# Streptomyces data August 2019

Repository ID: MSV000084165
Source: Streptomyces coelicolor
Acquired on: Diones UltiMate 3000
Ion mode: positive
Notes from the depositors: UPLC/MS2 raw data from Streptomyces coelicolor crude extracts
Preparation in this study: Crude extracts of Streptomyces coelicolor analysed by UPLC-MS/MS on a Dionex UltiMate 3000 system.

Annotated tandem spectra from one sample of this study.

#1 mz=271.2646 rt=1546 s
    271.2632[999] [C17H35O2+ (precursor)]
    57.0710[465] [C4H9+]
    103.0760[390] [C5H11O2+]
    71.0865[296] [C5H11+]
    69.0708[210] [C5H9+]
    117.0915[210] [C6H13O2+]
    83.0864[205] [C6H11+]
    85.1019[165] [C6H13+]
    97.1017[141] [C7H13+]
    55.0553[106] [C4H7+]
ID: Likely formula C17H34O2 ([M+H]+, ion C17H35O2+). Estimated probability 0.99.
Structure candidates for C17H34O2 [M+H]+, most likely first: Methyl hexadecanoate, CCCCCCCCCCCCCCCC(=O)OC 0.38; other 0.62

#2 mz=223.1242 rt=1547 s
    223.1231[999] [C15H15N2+ (precursor)]
    196.1122[883] [C14H14N+]
    183.1044[687] [C13H13N+•]
    168.0807[40] [C12H10N+]
    182.0965[23]
    206.0965[21]
ID: Likely formula C15H14N2 ([M+H]+, ion C15H15N2+). Estimated probability 0.99.

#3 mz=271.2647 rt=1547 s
    271.2632[999] [C17H35O2+ (precursor)]
    57.0710[525] [C4H9+]
    103.0760[370] [C5H11O2+]
    71.0865[302] [C5H11+]
    117.0915[221] [C6H13O2+]
    69.0708[215] [C5H9+]
    83.0864[206] [C6H11+]
    85.1020[143] [C6H13+]
    97.1018[132] [C7H13+]
    95.0862[119] [C7H11+]
ID: Likely formula C17H34O2 ([M+H]+, ion C17H35O2+). Likely class: Fatty Acyls. Estimated probability 0.99.
Structure candidates for C17H34O2 [M+H]+, most likely first: Methyl hexadecanoate, CCCCCCCCCCCCCCCC(=O)OC 0.38; other 0.62

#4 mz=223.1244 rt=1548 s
    223.1231[999] [C15H15N2+ (precursor)]
    196.1123[902] [C14H14N+]
    183.1045[706] [C13H13N+•]
    168.0806[43] [C12H10N+]
    206.0966[26]
    182.0966[23]
    181.0878[18]
ID: Likely formula C15H14N2 ([M+H]+, ion C15H15N2+). Estimated probability 0.99.

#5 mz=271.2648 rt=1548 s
    271.2633[999] [C17H35O2+ (precursor)]
    57.0710[552] [C4H9+]
    103.0760[392] [C5H11O2+]
    71.0865[340] [C5H11+]
    117.0916[260] [C6H13O2+]
    69.0709[219] [C5H9+]
    83.0864[175] [C6H11+]
    85.1021[169] [C6H13+]
    97.1020[151] [C7H13+]
    55.0553[125] [C4H7+]
ID: Likely formula C17H34O2 ([M+H]+, ion C17H35O2+). Likely class: Fatty Acyls. Estimated probability 0.99.
Structure candidates for C17H34O2 [M+H]+, most likely first: Methyl hexadecanoate, CCCCCCCCCCCCCCCC(=O)OC 0.38; other 0.62

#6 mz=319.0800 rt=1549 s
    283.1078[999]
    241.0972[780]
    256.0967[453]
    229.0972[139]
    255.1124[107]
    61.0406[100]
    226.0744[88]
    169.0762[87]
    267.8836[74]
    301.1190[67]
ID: Not annotated.

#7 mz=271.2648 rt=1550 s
    271.2632[999] [C17H35O2+ (precursor)]
    57.0710[507] [C4H9+]
    103.0760[359] [C5H11O2+]
    71.0865[282] [C5H11+]
    117.0915[207] [C6H13O2+]
    69.0709[191] [C5H9+]
    83.0864[165] [C6H11+]
    85.1019[142] [C6H13+]
    97.1017[133] [C7H13+]
    55.0554[105] [C4H7+]
ID: Likely formula C17H34O2 ([M+H]+, ion C17H35O2+). Estimated probability 0.99.
Structure candidates for C17H34O2 [M+H]+, most likely first: Methyl hexadecanoate, CCCCCCCCCCCCCCCC(=O)OC 0.38; other 0.62

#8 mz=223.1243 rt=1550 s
    223.1231[999] [C15H15N2+ (precursor)]
    196.1123[892] [C14H14N+]
    183.1045[700] [C13H13N+•]
    168.0812[44] [C12H10N+]
    149.0239[20]
    182.0963[20]
    206.0957[18]
ID: Likely formula C15H14N2 ([M+H]+, ion C15H15N2+). Estimated probability 0.99.

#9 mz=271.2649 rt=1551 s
    271.2632[999] [C17H35O2+ (precursor)]
    57.0710[516] [C4H9+]
    103.0760[369] [C5H11O2+]
    71.0865[327] [C5H11+]
    117.0915[230] [C6H13O2+]
    69.0708[197] [C5H9+]
    83.0863[174] [C6H11+]
    85.1020[151] [C6H13+]
    97.1020[113] [C7H13+]
    95.0863[110] [C7H11+]
ID: Likely formula C17H34O2 ([M+H]+, ion C17H35O2+). Likely class: Fatty Acyls. Estimated probability 0.99.
Structure candidates for C17H34O2 [M+H]+, most likely first: Methyl hexadecanoate, CCCCCCCCCCCCCCCC(=O)OC 0.38; other 0.62

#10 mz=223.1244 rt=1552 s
    223.1231[999] [C15H15N2+ (precursor)]
    196.1122[885] [C14H14N+]
    183.1045[694] [C13H13N+•]
    168.0808[50] [C12H10N+]
ID: Likely formula C15H14N2 ([M+H]+, ion C15H15N2+). Estimated probability 0.99.

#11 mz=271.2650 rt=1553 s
    271.2633[999] [C17H35O2+ (precursor)]
    57.0710[499] [C4H9+]
    103.0760[343] [C5H11O2+]
    71.0865[252] [C5H11+]
    69.0709[211] [C5H9+]
    117.0914[201] [C6H13O2+]
    83.0864[183] [C6H11+]
    85.1020[166] [C6H13+]
    97.1019[138] [C7H13+]
    55.0553[116] [C4H7+]
ID: Likely formula C17H34O2 ([M+H]+, ion C17H35O2+). Likely class: Fatty Acyls. Estimated probability 0.99.
Structure candidates for C17H34O2 [M+H]+, most likely first: Methyl hexadecanoate, CCCCCCCCCCCCCCCC(=O)OC 0.38; other 0.62

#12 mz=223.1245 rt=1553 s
    223.1231[999] [C15H15N2+ (precursor)]
    196.1123[922] [C14H14N+]
    183.1044[722] [C13H13N+•]
    168.0812[64] [C12H10N+]
    153.0548[53]
    205.1350[24]
    199.9967[23]
    127.0394[21]
    206.0966[21]
    149.0235[21]
ID: Likely formula C15H14N2 ([M+H]+, ion C15H15N2+). Estimated probability 0.98.

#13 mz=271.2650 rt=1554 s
    271.2632[999] [C17H35O2+ (precursor)]
    57.0710[453] [C4H9+]
    103.0760[366] [C5H11O2+]
    71.0864[281] [C5H11+]
    69.0709[211] [C5H9+]
    117.0915[201] [C6H13O2+]
    85.1021[172] [C6H13+]
    83.0865[170] [C6H11+]
    55.0554[110] [C4H7+]
    97.1019[102] [C7H13+]
ID: Likely formula C17H34O2 ([M+H]+, ion C17H35O2+). Likely class: Fatty Acyls. Estimated probability 0.99.
Structure candidates for C17H34O2 [M+H]+, most likely first: Methyl hexadecanoate, CCCCCCCCCCCCCCCC(=O)OC 0.38; other 0.62

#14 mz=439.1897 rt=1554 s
    421.1764[999] [C24H25N2O5+]
    397.1397[805] [C21H21N2O6+]
    403.1654[430] [C24H23N2O4+]
    439.1868[354] [C24H27N2O6+ (precursor)]
    393.1818[277] [C23H25N2O4+]
    375.1721[226] [C23H23N2O3+]
    306.1131[214] [C19H16NO3+]
    324.1232[150] [C19H18NO4+]
    280.0975[48] [C17H14NO3+]
    365.1490[47] [C21H21N2O4+]
ID: Ion formula probably C24H27N2O6+. Estimated probability 0.57.

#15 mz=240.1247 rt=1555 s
    222.1127[999] [C12H16NO3+]
    240.1232[613] [C12H18NO4+ (precursor)]
    204.1021[378] [C12H14NO2+]
    170.0812[360] [C8H12NO3+]
    152.0709[158] [C8H10NO2+]
    194.1180[67] [C11H16NO2+]
    166.0865[40]
    86.0608[31]
    137.0602[24]
    109.0653[23]
ID: Likely formula C12H17NO4 ([M+H]+, ion C12H18NO4+). Estimated probability 0.95.
Structure candidates for C12H17NO4 [M+H]+, most likely first: 3-butanoyl-4-(2-hydroxyethylamino)-6-methylpyran-2-one, CCCC(=O)c1c(NCCO)cc(C)oc1=O 0.30; CCCC(O)=C1C(=O)CCCC1=NCC(=O)O 0.09; other 0.61

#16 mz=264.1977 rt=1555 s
    264.1959[999] [C16H26NO2+ (precursor)]
    246.1857[161] [C16H24NO+]
    148.0756[68] [C9H10NO+]
    204.0653[65]
    134.0602[64] [C8H8NO+]
    246.0761[55]
    218.0811[30]
    70.0658[16] [C4H8N+]
    234.7718[15]
    116.0714[14] [C5H10NO2+]
ID: Likely formula C16H25NO2 ([M+H]+, ion C16H26NO2+). Estimated probability 0.90.

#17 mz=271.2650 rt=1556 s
    271.2632[999] [C17H35O2+ (precursor)]
    57.0710[483] [C4H9+]
    103.0760[330] [C5H11O2+]
    71.0865[321] [C5H11+]
    117.0915[237] [C6H13O2+]
    69.0708[196] [C5H9+]
    83.0863[170] [C6H11+]
    97.1019[138] [C7H13+]
    85.1020[128] [C6H13+]
    95.0863[120] [C7H11+]
ID: Likely formula C17H34O2 ([M+H]+, ion C17H35O2+). Likely class: Fatty Acyls. Estimated probability 0.99.
Structure candidates for C17H34O2 [M+H]+, most likely first: Methyl hexadecanoate, CCCCCCCCCCCCCCCC(=O)OC 0.38; other 0.62

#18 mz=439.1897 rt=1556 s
    421.1764[999] [C24H25N2O5+]
    397.1396[785] [C21H21N2O6+]
    439.1879[384] [C24H27N2O6+ (precursor)]
    403.1662[380] [C24H23N2O4+]
    393.1805[355] [C23H25N2O4+]
    306.1119[249] [C19H16NO3+]
    375.1699[194] [C23H23N2O3+]
    324.1242[181] [C19H18NO4+]
    280.0975[54] [C17H14NO3+]
    346.1301[41] [C18H20NO6+]
ID: Ion formula probably C24H27N2O6+. Estimated probability 0.57.

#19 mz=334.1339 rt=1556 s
    122.0274[999] [C3H8NO2S+]
    153.0911[803] [C9H13O2+]
    164.0377[452] [C5H10NO3S+]
    125.0967[121] [C8H13O+]
    118.0326[113] [C4H8NOS+]
    171.1017[98] [C9H15O3+]
    146.0271[93] [C5H8NO2S+]
    76.0225[92] [C2H6NS+]
    57.0346[53] [C3H5O+]
    57.0710[51] [C4H9+]
ID: Likely formula C14H23NO6S ([M+H]+, ion C14H24NO6S+). Likely class: Carboxylic acids and derivatives. Estimated probability 0.97.

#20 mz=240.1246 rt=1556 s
    222.1127[999] [C12H16NO3+]
    240.1233[704] [C12H18NO4+ (precursor)]
    170.0811[414] [C8H12NO3+]
    204.1023[405] [C12H14NO2+]
    152.0712[149] [C8H10NO2+]
    86.0609[46] [C4H8NO+]
    222.1339[42]
    82.0659[41] [C5H8N+]
    137.0602[40] [C8H9O2+]
    166.0863[31]
ID: Likely formula C12H17NO4 ([M+H]+, ion C12H18NO4+). Estimated probability 0.95.
Structure candidates for C12H17NO4 [M+H]+, most likely first: 3-butanoyl-4-(2-hydroxyethylamino)-6-methylpyran-2-one, CCCC(=O)c1c(NCCO)cc(C)oc1=O 0.22; other 0.78

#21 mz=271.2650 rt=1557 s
    271.2632[999] [C17H35O2+ (precursor)]
    57.0710[465] [C4H9+]
    71.0865[293] [C5H11+]
    103.0760[290] [C5H11O2+]
    117.0915[214] [C6H13O2+]
    69.0709[196] [C5H9+]
    83.0864[143] [C6H11+]
    85.1020[137] [C6H13+]
    55.0553[105] [C4H7+]
    97.1019[105] [C7H13+]
ID: Likely formula C17H34O2 ([M+H]+, ion C17H35O2+). Likely class: Fatty Acyls. Estimated probability 0.99.
Structure candidates for C17H34O2 [M+H]+, most likely first: Methyl hexadecanoate, CCCCCCCCCCCCCCCC(=O)OC 0.38; other 0.62

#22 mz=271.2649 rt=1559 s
    271.2632[999] [C17H35O2+ (precursor)]
    57.0710[440] [C4H9+]
    103.0760[307] [C5H11O2+]
    71.0865[262] [C5H11+]
    83.0863[195] [C6H11+]
    69.0708[192] [C5H9+]
    117.0916[176] [C6H13O2+]
    85.1020[159] [C6H13+]
    97.1019[135] [C7H13+]
    95.0861[130] [C7H11+]
ID: Likely formula C17H34O2 ([M+H]+, ion C17H35O2+). Estimated probability 0.98.
Structure candidates for C17H34O2 [M+H]+, most likely first: Methyl hexadecanoate, CCCCCCCCCCCCCCCC(=O)OC 0.38; other 0.62

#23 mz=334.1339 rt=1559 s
    122.0274[999] [C3H8NO2S+]
    153.0911[779] [C9H13O2+]
    164.0377[419] [C5H10NO3S+]
    118.0325[135] [C4H8NOS+]
    171.1020[130] [C9H15O3+]
    125.0964[122] [C8H13O+]
    76.0224[102] [C2H6NS+]
    146.0276[95] [C5H8NO2S+]
    57.0345[50] [C3H5O+]
    57.0710[42] [C4H9+]
ID: Likely formula C14H23NO6S ([M+H]+, ion C14H24NO6S+). Estimated probability 0.97.

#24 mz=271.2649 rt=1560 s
    271.2632[999] [C17H35O2+ (precursor)]
    57.0710[500] [C4H9+]
    103.0759[376] [C5H11O2+]
    71.0865[265] [C5H11+]
    69.0709[200] [C5H9+]
    117.0914[199] [C6H13O2+]
    83.0864[191] [C6H11+]
    85.1019[154] [C6H13+]
    97.1018[143] [C7H13+]
    95.0860[109] [C7H11+]
ID: Likely formula C17H34O2 ([M+H]+, ion C17H35O2+). Likely class: Fatty Acyls. Estimated probability 0.99.
Structure candidates for C17H34O2 [M+H]+, most likely first: Methyl hexadecanoate, CCCCCCCCCCCCCCCC(=O)OC 0.38; other 0.62

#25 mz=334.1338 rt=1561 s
    122.0274[999] [C3H8NO2S+]
    153.0911[772] [C9H13O2+]
    164.0376[437] [C5H10NO3S+]
    118.0326[126] [C4H8NOS+]
    125.0963[120] [C8H13O+]
    171.1015[105] [C9H15O3+]
    76.0224[81] [C2H6NS+]
    146.0272[79] [C5H8NO2S+]
    57.0345[56] [C3H5O+]
    57.0709[41] [C4H9+]
ID: Likely formula C14H23NO6S ([M+H]+, ion C14H24NO6S+). Likely class: Carboxylic acids and derivatives. Estimated probability 0.97.

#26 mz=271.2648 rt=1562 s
    271.2632[999] [C17H35O2+ (precursor)]
    57.0710[549] [C4H9+]
    103.0760[325] [C5H11O2+]
    71.0865[275] [C5H11+]
    117.0915[205] [C6H13O2+]
    69.0708[205] [C5H9+]
    85.1019[177] [C6H13+]
    83.0864[175] [C6H11+]
    95.0862[151] [C7H11+]
    97.1019[103] [C7H13+]
ID: Likely formula C17H34O2 ([M+H]+, ion C17H35O2+). Likely class: Fatty Acyls. Estimated probability 0.99.
Structure candidates for C17H34O2 [M+H]+, most likely first: Methyl hexadecanoate, CCCCCCCCCCCCCCCC(=O)OC 0.38; other 0.62

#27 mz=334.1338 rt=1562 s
    122.0274[999] [C3H8NO2S+]
    153.0911[827] [C9H13O2+]
    164.0376[405] [C5H10NO3S+]
    171.1014[145] [C9H15O3+]
    118.0325[128] [C4H8NOS+]
    125.0964[118] [C8H13O+]
    146.0270[94] [C5H8NO2S+]
    76.0225[67] [C2H6NS+]
    57.0709[50] [C4H9+]
    57.0345[50] [C3H5O+]
ID: Likely formula C14H23NO6S ([M+H]+, ion C14H24NO6S+). Likely class: Carboxylic acids and derivatives. Estimated probability 0.97.

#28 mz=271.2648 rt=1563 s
    271.2631[999] [C17H35O2+ (precursor)]
    57.0710[556] [C4H9+]
    103.0760[360] [C5H11O2+]
    71.0865[267] [C5H11+]
    117.0917[206] [C6H13O2+]
    69.0709[198] [C5H9+]
    83.0864[175] [C6H11+]
    85.1021[173] [C6H13+]
    95.0862[135] [C7H11+]
    97.1017[134] [C7H13+]
ID: Likely formula C17H34O2 ([M+H]+, ion C17H35O2+). Likely class: Fatty Acyls. Estimated probability 0.99.
Structure candidates for C17H34O2 [M+H]+, most likely first: Methyl hexadecanoate, CCCCCCCCCCCCCCCC(=O)OC 0.38; other 0.62

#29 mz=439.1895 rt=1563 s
    421.1763[999] [C24H25N2O5+]
    397.1397[839] [C21H21N2O6+]
    403.1654[433] [C24H23N2O4+]
    439.1882[383] [C24H27N2O6+ (precursor)]
    393.1811[330] [C23H25N2O4+]
    324.1232[299] [C19H18NO4+]
    306.1123[261] [C19H16NO3+]
    375.1703[247] [C23H23N2O3+]
    377.1322[74]
    353.1496[67] [C20H21N2O4+]
ID: Ion formula probably C24H27N2O6+. Estimated probability 0.57.

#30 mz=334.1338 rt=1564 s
    122.0274[999] [C3H8NO2S+]
    153.0912[761] [C9H13O2+]
    164.0378[372] [C5H10NO3S+]
    125.0965[147] [C8H13O+]
    118.0327[113] [C4H8NOS+]
    171.1018[103] [C9H15O3+]
    146.0270[93] [C5H8NO2S+]
    76.0225[75] [C2H6NS+]
    57.0346[50] [C3H5O+]
    57.0709[45] [C4H9+]
ID: Likely formula C14H23NO6S ([M+H]+, ion C14H24NO6S+). Likely class: Carboxylic acids and derivatives. Estimated probability 0.97.

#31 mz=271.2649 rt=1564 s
    271.2632[999] [C17H35O2+ (precursor)]
    57.0710[482] [C4H9+]
    103.0760[360] [C5H11O2+]
    71.0865[248] [C5H11+]
    69.0709[228] [C5H9+]
    117.0915[200] [C6H13O2+]
    83.0864[198] [C6H11+]
    85.1020[161] [C6H13+]
    55.0553[121] [C4H7+]
    95.0862[117] [C7H11+]
ID: Likely formula C17H34O2 ([M+H]+, ion C17H35O2+). Likely class: Fatty Acyls. Estimated probability 0.98.
Structure candidates for C17H34O2 [M+H]+, most likely first: Methyl hexadecanoate, CCCCCCCCCCCCCCCC(=O)OC 0.38; other 0.62

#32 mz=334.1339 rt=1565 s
    122.0274[999] [C3H8NO2S+]
    153.0912[755] [C9H13O2+]
    164.0377[400] [C5H10NO3S+]
    125.0963[147] [C8H13O+]
    118.0324[118] [C4H8NOS+]
    171.1015[91] [C9H15O3+]
    76.0224[80] [C2H6NS+]
    146.0274[74] [C5H8NO2S+]
    57.0346[68] [C3H5O+]
    57.0709[49] [C4H9+]
ID: Likely formula C14H23NO6S ([M+H]+, ion C14H24NO6S+). Likely class: Carboxylic acids and derivatives. Estimated probability 0.97.

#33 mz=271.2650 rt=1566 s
    271.2632[999] [C17H35O2+ (precursor)]
    57.0710[474] [C4H9+]
    103.0759[382] [C5H11O2+]
    71.0865[263] [C5H11+]
    117.0914[210] [C6H13O2+]
    69.0709[201] [C5H9+]
    83.0863[171] [C6H11+]
    85.1021[156] [C6H13+]
    97.1017[150] [C7H13+]
    95.0863[130] [C7H11+]
ID: Likely formula C17H34O2 ([M+H]+, ion C17H35O2+). Likely class: Fatty Acyls. Estimated probability 0.99.
Structure candidates for C17H34O2 [M+H]+, most likely first: Methyl hexadecanoate, CCCCCCCCCCCCCCCC(=O)OC 0.38; other 0.62

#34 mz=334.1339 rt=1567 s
    122.0274[999] [C3H8NO2S+]
    153.0912[760] [C9H13O2+]
    164.0378[393] [C5H10NO3S+]
    171.1017[121] [C9H15O3+]
    118.0326[113] [C4H8NOS+]
    125.0965[113] [C8H13O+]
    146.0276[81] [C5H8NO2S+]
    76.0225[72] [C2H6NS+]
    57.0711[58]
    57.0347[51]
ID: Likely formula C14H23NO6S ([M+H]+, ion C14H24NO6S+). Likely class: Carboxylic acids and derivatives. Estimated probability 0.97.

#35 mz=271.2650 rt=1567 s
    271.2632[999] [C17H35O2+ (precursor)]
    57.0710[474] [C4H9+]
    103.0760[355] [C5H11O2+]
    71.0865[268] [C5H11+]
    117.0914[202] [C6H13O2+]
    69.0709[181] [C5H9+]
    83.0863[140] [C6H11+]
    95.0863[139] [C7H11+]
    85.1021[133] [C6H13+]
    97.1019[105] [C7H13+]
ID: Likely formula C17H34O2 ([M+H]+, ion C17H35O2+). Likely class: Fatty Acyls. Estimated probability 0.98.
Structure candidates for C17H34O2 [M+H]+, most likely first: Methyl hexadecanoate, CCCCCCCCCCCCCCCC(=O)OC 0.38; other 0.62

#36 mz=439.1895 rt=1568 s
    421.1758[999] [C24H25N2O5+]
    397.1398[787] [C21H21N2O6+]
    403.1657[411] [C24H23N2O4+]
    439.1877[363] [C24H27N2O6+ (precursor)]
    393.1801[262] [C23H25N2O4+]
    306.1125[259] [C19H16NO3+]
    324.1230[254] [C19H18NO4+]
    375.1704[228] [C23H23N2O3+]
    278.1172[86] [C18H16NO2+]
    365.1483[70]
ID: Ion formula probably C24H27N2O6+. Estimated probability 0.57.

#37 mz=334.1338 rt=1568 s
    122.0274[999] [C3H8NO2S+]
    153.0912[782] [C9H13O2+]
    164.0377[426] [C5H10NO3S+]
    171.1017[130] [C9H15O3+]
    118.0326[118] [C4H8NOS+]
    146.0269[111] [C5H8NO2S+]
    125.0965[102] [C8H13O+]
    76.0229[74]
    57.0711[55]
    57.0347[53]
ID: Likely formula C14H23NO6S ([M+H]+, ion C14H24NO6S+). Likely class: Carboxylic acids and derivatives. Estimated probability 0.97.

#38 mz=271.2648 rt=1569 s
    271.2632[999] [C17H35O2+ (precursor)]
    57.0710[503] [C4H9+]
    103.0759[370] [C5H11O2+]
    71.0865[308] [C5H11+]
    117.0915[223] [C6H13O2+]
    69.0708[210] [C5H9+]
    83.0864[176] [C6H11+]
    97.1018[146] [C7H13+]
    85.1020[141] [C6H13+]
    95.0862[140] [C7H11+]
ID: Likely formula C17H34O2 ([M+H]+, ion C17H35O2+). Estimated probability 0.99.
Structure candidates for C17H34O2 [M+H]+, most likely first: Methyl hexadecanoate, CCCCCCCCCCCCCCCC(=O)OC 0.38; other 0.62
